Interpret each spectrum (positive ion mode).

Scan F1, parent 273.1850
67.0551, 100 "C5H7+"
79.0549, 108 "C6H7+"
81.0707, 105 "C6H9+"
93.0704, 90 "C7H9+"
95.0497, 110 "C6H7O+"
95.0861, 114 "C7H11+"
105.0701, 98 "C8H9+"
119.0856, 101 "C9H11+"
131.0853, 143 "C10H11+"
135.1172, 108 "C10H15+"
144.0810, 100
145.1014, 240 "C11H13+"
147.1169, 98 "C11H15+"
159.1174, 104 "C12H15+"
161.1329, 379 "C12H17+"
175.1116, 99 "C12H15O+"
242.1543, 230
273.1863, 999 "C18H25O2+ (precursor)"
Result: Ion formula C18H25O2+; adduct and structure open. CE 27.5.

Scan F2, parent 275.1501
72.0815, 49 "C4H10N+"
130.0653, 47 "C9H8N+"
147.0669, 32 "C7H7N4+"
148.0744, 345 "C7H8N4+•"
161.0826, 73 "C8H9N4+"
181.0889, 31
182.0967, 132 "C13H12N+"
194.0974, 34
196.1127, 74
200.1071, 32 "C13H14NO+"
208.1116, 56
224.1069, 55
226.1227, 176 "C13H14N4+•"
229.1448, 120 "C13H17N4+"
239.1295, 99 "C14H15N4+"
244.1331, 334 "C13H16N4O+•"
257.1396, 563 "C14H17N4O+"
275.1503, 999 "C14H19N4O2+ (precursor)"
Result: Best ion formula, uncertain: C14H19N4O2+. CE 27.5.

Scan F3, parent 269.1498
72.0816, 999 "C4H10N+"
89.1080, 191 "C4H13N2+"
98.0607, 250 "C5H8NO+"
107.0496, 40 "C7H7O+"
110.0715, 67
114.0916, 154 "C6H12NO+"
115.0870, 202 "C5H11N2O+"
135.0442, 184 "C8H7O2+"
153.0549, 189 "C8H9O3+"
156.0770, 68
163.0391, 799
192.0651, 44 "C10H10NO3+"
192.1025, 120 "C11H14NO2+"
206.1181, 116 "C12H16NO2+"
234.1121, 196 "C13H16NO3+"
251.1389, 789 "C13H19N2O3+"
252.1232, 423 "C13H18NO4+"
269.1495, 676 "C13H21N2O4+ (precursor)"
Result: C13H21N2O4+; most likely C13H20N2O4 as [M+H]+. No structure assigned. CE 27.5.
Ranked candidates for C13H20N2O4 [M+H]+: NCCCCNC(=O)C(O)Cc1ccc(O)c(O)c1 (in silico) 0.13; something else 0.87

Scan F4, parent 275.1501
72.0815, 49 "C4H10N+"
130.0653, 47 "C9H8N+"
147.0669, 32 "C7H7N4+"
148.0744, 345 "C7H8N4+•"
161.0826, 73 "C8H9N4+"
181.0889, 31
182.0967, 132 "C13H12N+"
194.0974, 34
196.1127, 74
200.1071, 32 "C13H14NO+"
208.1116, 56
224.1069, 55
226.1227, 176 "C13H14N4+•"
229.1448, 120 "C13H17N4+"
239.1295, 99 "C14H15N4+"
244.1331, 334 "C13H16N4O+•"
257.1396, 563 "C14H17N4O+"
275.1503, 999 "C14H19N4O2+ (precursor)"
Result: Best ion formula, uncertain: C14H19N4O2+. CE 27.5.

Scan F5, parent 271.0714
161.1327, 43
170.0965, 95
195.0556, 102 "C12H7N2O+"
229.0607, 104 "C12H9N2O3+"
243.0765, 999 "C13H11N2O3+"
271.0714, 642 "C14H11N2O4+ (precursor)"
Result: C14H11N2O4+; most likely C14H10N2O4 as [M+H]+. No structure assigned. CE 27.5.
Ranked candidates for C14H10N2O4 [M+H]+: O=C(O)c1cc2c([nH]c3ccccc32)c(C(=O)CO)n1 (in silico) 0.21; something else 0.79

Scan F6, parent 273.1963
144.0810, 440 "C10H10N+"
145.0884, 33
158.0970, 43 "C11H12N+"
170.0965, 400 "C12H12N+"
171.1044, 103 "C12H13N+•"
187.1228, 27 "C12H15N2+"
188.1310, 371 "C12H16N2+•"
216.1021, 26
255.1865, 28 "C17H23N2+"
273.1962, 999 "C17H25N2O+ (precursor)"
Result: C17H25N2O+; most likely C17H24N2O as [M+H]+. No structure assigned. Class: Indoles and derivatives. CE 27.5.

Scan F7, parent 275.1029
50.9338, 11
72.8832, 11
81.0705, 14 "C6H9+"
95.0862, 16 "C7H11+"
105.0701, 16 "C8H9+"
201.0654, 58 "C11H9N2O2+"
215.0812, 67 "C12H11N2O2+"
216.0893, 109 "C12H12N2O2+•"
231.1129, 29 "C13H15N2O2+"
260.0797, 154 "C13H12N2O4+•"
275.1024, 999 "C14H15N2O4+ (precursor)"
Result: Best ion formula, uncertain: C14H15N2O4+. CE 27.5.
Ranked candidates for C14H14N2O4 [M+H]+: 2-amino-5-(2,4-dimethoxyphenyl)pyridine-4-carboxylic acid, COc1ccc(-c2cnc(N)cc2C(=O)O)c(OC)c1 0.12; 2-amino-5-(2,5-dimethoxyphenyl)pyridine-4-carboxylic acid, COc1ccc(OC)c(-c2cnc(N)cc2C(=O)O)c1 0.04; something else 0.84

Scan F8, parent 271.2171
144.0809, 275 "C10H10N+"
170.0966, 999 "C12H12N+"
171.1043, 378 "C12H13N+•"
201.1391, 51 "C13H17N2+"
202.1467, 575 "C13H18N2+•"
271.2173, 922 "C18H27N2+ (precursor)"
Result: Ion formula C18H27N2+; adduct and structure open. Class: Indoles and derivatives. CE 27.5.
Ranked candidates for C18H26N2 [M+H]+: CC(C)=CCC12CCN(C)C1N(C)c1c(C)cccc12 (in silico) 0.07; CC(C)=CCC12CCN(C)C1N(C)c1cc(C)ccc12 (in silico) 0.03; something else 0.90

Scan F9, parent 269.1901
81.0706, 400 "C6H9+"
95.0861, 151 "C7H11+"
119.0860, 57 "C9H11+"
133.0650, 84 "C9H9O+"
145.0648, 104 "C10H9O+"
157.0650, 135 "C11H9O+"
159.0804, 43 "C11H11O+"
171.0805, 65 "C12H11O+"
175.1119, 325 "C12H15O+"
185.0962, 46 "C13H13O+"
187.1118, 76 "C13H15O+"
189.1280, 48 "C13H17O+"
199.1117, 160 "C14H15O+"
201.1269, 113 "C14H17O+"
213.1284, 59 "C15H17O+"
226.1344, 48
227.1429, 263 "C16H19O+"
269.1899, 999 "C19H25O+ (precursor)"
Result: Ion formula C19H25O+; adduct and structure open. Class: Prenol lipids. CE 27.5.

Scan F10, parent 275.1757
130.0653, 167 "C9H8N+"
144.0806, 71 "C10H10N+"
148.0744, 109
167.0730, 89
168.0806, 63
174.1152, 99
181.0888, 67
182.0966, 362 "C13H12N+"
194.0980, 56
196.1122, 203 "C14H14N+"
200.1073, 85 "C13H14NO+"
208.1123, 174 "C15H14N+"
214.1225, 68 "C14H16NO+"
224.1071, 152
226.1227, 556 "C15H16NO+"
244.1333, 999 "C15H18NO2+"
257.1401, 160
275.1761, 452 "C16H23N2O2+ (precursor)"
Result: Best ion formula, uncertain: C16H23N2O2+. CE 27.5.

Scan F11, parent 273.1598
58.0661, 475 "C3H8N+"
117.0576, 260 "C8H7N+•"
118.0656, 206 "C8H8N+"
130.0652, 222 "C9H8N+"
131.0730, 240 "C9H9N+•"
144.0809, 475 "C10H10N+"
170.0965, 709 "C12H12N+"
174.1153, 534 "C11H14N2+•"
188.1309, 376 "C12H16N2+•"
196.1120, 583 "C14H14N+"
198.0913, 523 "C13H12NO+"
202.1228, 208 "C13H16NO+"
210.1280, 291 "C15H16N+"
216.1021, 999 "C13H14NO2+"
224.1069, 197 "C15H14NO+"
228.1383, 586 "C15H18NO+"
242.1175, 941 "C15H16NO2+"
273.1605, 397 "C16H21N2O2+ (precursor)"
Result: C16H21N2O2+; most likely C16H20N2O2 as [M+H]+. No structure assigned. Class: Indoles and derivatives. CE 27.5.

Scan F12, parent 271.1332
91.0548, 101 "C7H7+"
105.0705, 54 "C8H9+"
107.0496, 757 "C7H7O+"
119.0496, 167 "C8H7O+"
121.0651, 386 "C8H9O+"
131.0495, 210 "C9H7O+"
131.0856, 200 "C10H11+"
133.0649, 120 "C9H9O+"
159.0806, 341 "C11H11O+"
179.0860, 107 "C14H11+"
201.1391, 91
207.0805, 439 "C15H11O+"
212.0841, 71
224.0835, 58
225.0910, 999 "C15H13O2+"
227.1068, 91 "C15H15O2+"
253.1224, 492 "C17H17O2+"
271.1325, 82 "C17H19O3+ (precursor)"
Result: Ion formula C17H19O3+; adduct and structure open. CE 27.5.

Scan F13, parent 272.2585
100.0762, 999 "C5H10NO+"
254.2477, 99 "C16H32NO+"
272.2583, 912 "C16H34NO2+ (precursor)"
Result: C16H34NO2+; most likely C16H33NO2 as [M+H]+. No structure assigned. CE 27.5.
Ranked candidates for C16H33NO2 [M+H]+: 4-dodecyl-4-oxidomorpholin-4-ium, CCCCCCCCCCCC[N+]1([O-])CCOCC1 0.23; something else 0.77

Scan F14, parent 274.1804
81.0706, 12 "C6H9+"
120.0812, 10 "C8H10N+"
132.0811, 36 "C9H10N+"
134.0967, 34 "C9H12N+"
144.0810, 36 "C10H10N+"
146.0966, 24 "C10H12N+"
158.0965, 32 "C11H12N+"
160.1123, 30 "C11H14N+"
161.1199, 13 "C11H15N+•"
172.1120, 11 "C12H14N+"
174.0916, 42 "C11H12NO+"
176.1069, 15 "C11H14NO+"
188.1069, 17 "C12H14NO+"
189.1152, 35 "C12H15NO+•"
190.1231, 13 "C12H16NO+"
200.1070, 13 "C13H14NO+"
256.1698, 14 "C17H22NO+"
274.1803, 999 "C17H24NO2+ (precursor)"
Result: C17H24NO2+; most likely C17H23NO2 as [M+H]+. No structure assigned. CE 27.5.

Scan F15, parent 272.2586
57.0708, 42 "C4H9+"
86.0608, 128 "C4H8NO+"
100.0763, 270 "C5H10NO+"
254.2479, 999 "C16H32NO+"
272.2585, 468 "C16H34NO2+ (precursor)"
Result: C16H34NO2+; most likely C16H33NO2 as [M+H]+. No structure assigned. CE 27.5.
Ranked candidates for C16H33NO2 [M+H]+: CCCCCCCCCCCCN1CCOC(O)C1 (in silico) 0.11; something else 0.89

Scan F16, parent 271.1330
91.0548, 90 "C7H7+"
105.0703, 54 "C8H9+"
107.0496, 737 "C7H7O+"
119.0495, 129 "C8H7O+"
121.0651, 389 "C8H9O+"
131.0493, 176 "C9H7O+"
131.0858, 182 "C10H11+"
133.0651, 135 "C9H9O+"
159.0806, 296 "C11H11O+"
165.0699, 56 "C13H9+"
179.0854, 100 "C14H11+"
207.0808, 373 "C15H11O+"
211.0764, 72 "C14H11O2+"
212.0829, 80
225.0910, 999 "C15H13O2+"
227.1070, 107 "C15H15O2+"
253.1221, 402 "C17H17O2+"
271.1319, 98 "C17H19O3+ (precursor)"
Result: Ion formula C17H19O3+; adduct and structure open. CE 27.5.

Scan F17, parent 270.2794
57.0708, 17 "C4H9+"
58.0295, 12 "C2H4NO+"
102.0917, 56 "C5H12NO+"
115.9648, 20
116.1076, 22 "C6H14NO+"
130.9070, 15
165.9152, 15
270.2791, 999 "C17H36NO+ (precursor)"
Result: C17H36NO+; most likely C17H35NO as [M+H]+. No structure assigned. CE 27.5.

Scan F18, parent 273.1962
144.0809, 412 "C10H10N+"
145.0888, 24
158.0964, 31 "C11H12N+"
159.0917, 47 "C10H11N2+"
170.0599, 19
170.0964, 416 "C12H12N+"
171.1042, 93 "C12H13N+•"
185.0717, 19
187.1231, 26 "C12H15N2+"
188.1309, 369 "C12H16N2+•"
196.1121, 25 "C14H14N+"
216.1022, 27
227.0817, 20
228.1385, 18 "C15H18NO+"
242.1177, 34
245.0920, 45
255.1852, 22 "C17H23N2+"
273.1960, 999 "C17H25N2O+ (precursor)"
Result: C17H25N2O+; most likely C17H24N2O as [M+H]+. No structure assigned. Class: Indoles and derivatives. CE 27.5.

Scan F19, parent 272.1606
60.0566, 152
81.0707, 74 "C6H9+"
88.0398, 94 "C3H6NO2+"
96.0562, 135 "C4H6N3+"
100.0511, 999 "C3H6N3O+"
107.0862, 95 "C8H11+"
109.0653, 139 "C7H9O+"
114.0666, 130 "C4H8N3O+"
116.0346, 84 "C4H6NO3+"
130.0614, 101 "C4H8N3O2+"
134.0964, 74 "C9H12N+"
158.0562, 282 "C5H8N3O3+"
162.0914, 80 "C10H12NO+"
180.1015, 73 "C10H14NO2+"
190.0823, 156 "C6H12N3O4+"
222.1243, 89 "C11H16N3O2+"
240.1342, 223 "C11H18N3O3+"
272.1606, 548 "C12H22N3O4+ (precursor)"
Result: C12H22N3O4+; most likely C12H21N3O4 as [M+H]+. No structure assigned. CE 27.5.

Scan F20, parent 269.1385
67.0551, 74 "C5H7+"
81.0707, 117 "C6H9+"
95.0861, 71 "C7H11+"
107.0861, 177 "C8H11+"
121.0649, 69 "C8H9O+"
123.0076, 249
123.0441, 65 "C7H7O2+"
125.0599, 64 "C7H9O2+"
135.0809, 80 "C9H11O+"
139.0394, 166 "C7H7O3+"
149.0599, 145 "C9H9O2+"
167.0703, 139 "C9H11O3+"
177.0546, 435
195.1016, 999 "C11H15O3+"
209.0817, 121 "C11H13O4+"
209.1174, 77 "C12H17O3+"
237.1124, 212 "C13H17O4+"
269.1382, 120 "C14H21O5+ (precursor)"
Result: C14H21O5+; most likely C14H20O5 as [M+H]+. No structure assigned. CE 27.5.

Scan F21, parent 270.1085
57.0457, 28 "C2H5N2+"
76.0513, 40
84.0563, 262 "C3H6N3+"
96.0562, 78 "C4H6N3+"
98.0717, 13 "C4H8N3+"
100.0510, 44 "C3H6N3O+"
109.0642, 26 "C7H9O+"
110.0718, 19 "C5H8N3+"
111.0443, 20 "C6H7O2+"
120.0811, 28 "C8H10N+"
146.0598, 18 "C9H8NO+"
148.0763, 19 "C9H10NO+"
162.1024, 17 "C9H12N3+"
208.1081, 20 "C10H14N3O2+"
242.1131, 15 "C10H16N3O4+"
252.0985, 20 "C11H14N3O4+"
252.1342, 27
270.1085, 999 "C11H16N3O5+ (precursor)"
Result: C11H16N3O5+; most likely C11H15N3O5 as [M+H]+. No structure assigned. CE 27.5.
Ranked candidates: CC1CC2=CNC(=N)N(O)C23C(O)C(=O)OC1C3O as [M+H]+ 0.07; CC1(O)CC2C(O)NC(=N)NC23C(O)C(=O)OC1C3O as [M+H-H2O]+ 0.04; something else 0.89

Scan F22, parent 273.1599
131.0730, 143 "C9H9N+•"
144.0809, 346 "C10H10N+"
145.0885, 161 "C10H11N+•"
157.0887, 399 "C11H11N+•"
170.0967, 187 "C12H12N+"
174.1155, 172 "C11H14N2+•"
183.1046, 162 "C13H13N+•"
195.1040, 109 "C14H13N+•"
196.1122, 389 "C14H14N+"
198.0914, 243 "C13H12NO+"
210.1277, 239 "C15H16N+"
212.1071, 97 "C14H14NO+"
216.1020, 234 "C13H14NO2+"
224.1070, 128 "C15H14NO+"
230.1170, 191 "C14H16NO2+"
242.1175, 555 "C15H16NO2+"
256.1331, 999 "C16H18NO2+"
273.1603, 281 "C16H21N2O2+ (precursor)"
Result: C16H21N2O2+; most likely C16H20N2O2 as [M+H]+. No structure assigned. CE 27.5.
Ranked candidates for C16H20N2O2 [M+H]+: CC(=CCC12CCN(C)C1Nc1ccccc12)C(=O)O (in silico) 0.18; something else 0.82

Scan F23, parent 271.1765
72.0451, 12 "C3H6NO+"
72.0816, 42 "C4H10N+"
84.0564, 51 "C3H6N3+"
114.0917, 143 "C6H12NO+"
138.1030, 17 "C7H12N3+"
152.1065, 17 "C9H14NO+"
158.0925, 73 "C6H12N3O2+"
197.1398, 240 "C9H17N4O+"
212.1400, 43 "C10H18N3O2+"
254.1497, 10 "C12H20N3O3+"
271.1765, 999 "C12H23N4O3+ (precursor)"
Result: C12H23N4O3+; most likely C12H22N4O3 as [M+H]+. No structure assigned. CE 27.5.

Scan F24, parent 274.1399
60.0565, 40
70.0658, 60 "C4H8N+"
72.0816, 68 "C4H10N+"
83.0489, 68 "C5H7O+"
84.0563, 999 "C3H6N3+"
96.0561, 64 "C4H6N3+"
100.0510, 404 "C3H6N3O+"
113.1077, 42 "C6H13N2+"
114.0917, 179 "C6H12NO+"
115.0950, 148
194.1296, 44 "C10H16N3O+"
232.1736, 69
238.1190, 84 "C11H16N3O3+"
256.1292, 921 "C11H18N3O4+"
274.1399, 973 "C11H20N3O5+ (precursor)"
Result: C11H20N3O5+; most likely C11H19N3O5 as [M+H]+. No structure assigned. CE 27.5.

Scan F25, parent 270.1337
69.0344, 69 "C4H5O+"
72.0817, 46 "C4H10N+"
86.0605, 42 "C4H8NO+"
87.0446, 74 "C4H7O2+"
104.0712, 213 "C4H10NO2+"
105.0705, 69 "C8H9+"
120.0810, 240 "C8H10N+"
132.0809, 307 "C9H10N+"
134.0966, 233 "C9H12N+"
146.0968, 80 "C10H12N+"
206.1177, 252 "C12H16NO2+"
224.1281, 992 "C12H18NO3+"
270.1335, 999 "C13H20NO5+ (precursor)"
Result: C13H20NO5+; most likely C13H19NO5 as [M+H]+. No structure assigned. Class: Carboxylic acids and derivatives. CE 27.5.
Ranked candidates for C13H19NO5 [M+H]+: O=C(O)C(Cc1ccccc1)NCC(O)C(O)CO 0.20; something else 0.80

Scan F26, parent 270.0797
79.0550, 62 "C6H7+"
107.0496, 999 "C7H7O+"
122.0273, 198 "C3H8NO2S+"
149.0598, 194 "C9H9O2+"
Result: C12H16NO4S+; most likely C12H15NO4S as [M+H]+. No structure assigned. CE 27.5.
Ranked candidates for C12H15NO4S [M+H]+: NC(CSC(CC(=O)O)c1ccccc1)C(=O)O (in silico) 0.21; something else 0.79

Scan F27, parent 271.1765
70.0658, 21 "C4H8N+"
72.0452, 20 "C3H6NO+"
72.0816, 46 "C4H10N+"
99.0446, 162 "C5H7O2+"
110.0606, 48 "C6H8NO+"
113.1077, 32 "C6H13N2+"
114.0918, 250 "C6H12NO+"
131.1181, 21 "C6H15N2O+"
151.1230, 24 "C9H15N2+"
152.1071, 425 "C9H14NO+"
156.1131, 29 "C7H14N3O+"
169.1336, 152 "C9H17N2O+"
211.1441, 69 "C11H19N2O2+"
212.1399, 35 "C10H18N3O2+"
229.1546, 49 "C11H21N2O3+"
254.1500, 30 "C12H20N3O3+"
271.1765, 999 "C12H23N4O3+ (precursor)"
Result: C12H23N4O3+; most likely C12H22N4O3 as [M+H]+. No structure assigned. CE 27.5.
Ranked candidates for C12H22N4O3 [M+H]+: CC(=O)NCCCCN(CC=C(C)C(=O)O)C(=N)N (in silico) 0.19; something else 0.81

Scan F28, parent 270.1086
72.0816, 42 "C4H10N+"
84.0563, 999 "C3H6N3+"
85.0641, 111 "C5H9O+"
193.0973, 249 "C10H13N2O2+"
206.0929, 65 "C10H12N3O2+"
252.0980, 354 "C11H14N3O4+"
252.1442, 159
270.1085, 727 "C11H16N3O5+ (precursor)"
Result: C11H16N3O5+; most likely C11H15N3O5 as [M+H]+. No structure assigned. CE 27.5.
Ranked candidates: CC1(O)CC2C(O)NC(=N)NC23C(O)C(=O)OC1C3O as [M+H-H2O]+ 0.17; O=C(O)CCC(=O)N1CCC2(CC1)NC(=O)NC2=O as [M+H]+ 0.07; something else 0.76

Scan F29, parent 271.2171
144.0809, 251 "C10H10N+"
170.0964, 999 "C12H12N+"
171.1044, 376 "C12H13N+•"
201.1377, 49
202.1466, 537 "C13H18N2+•"
271.2168, 962 "C18H27N2+ (precursor)"
Result: Ion formula C18H27N2+; adduct and structure open. Class: Indoles and derivatives. CE 27.5.
Ranked candidates for C18H26N2 [M+H]+: CC(C)=CCC12CCN(C)C1N(C)c1c(C)cccc12 (in silico) 0.07; CC(C)=CCC12CCN(C)C1N(C)c1cc(C)ccc12 (in silico) 0.03; something else 0.90

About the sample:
Species named by the depositors: Selaginella moellendorffii
Instrument: Q Exactive
Study: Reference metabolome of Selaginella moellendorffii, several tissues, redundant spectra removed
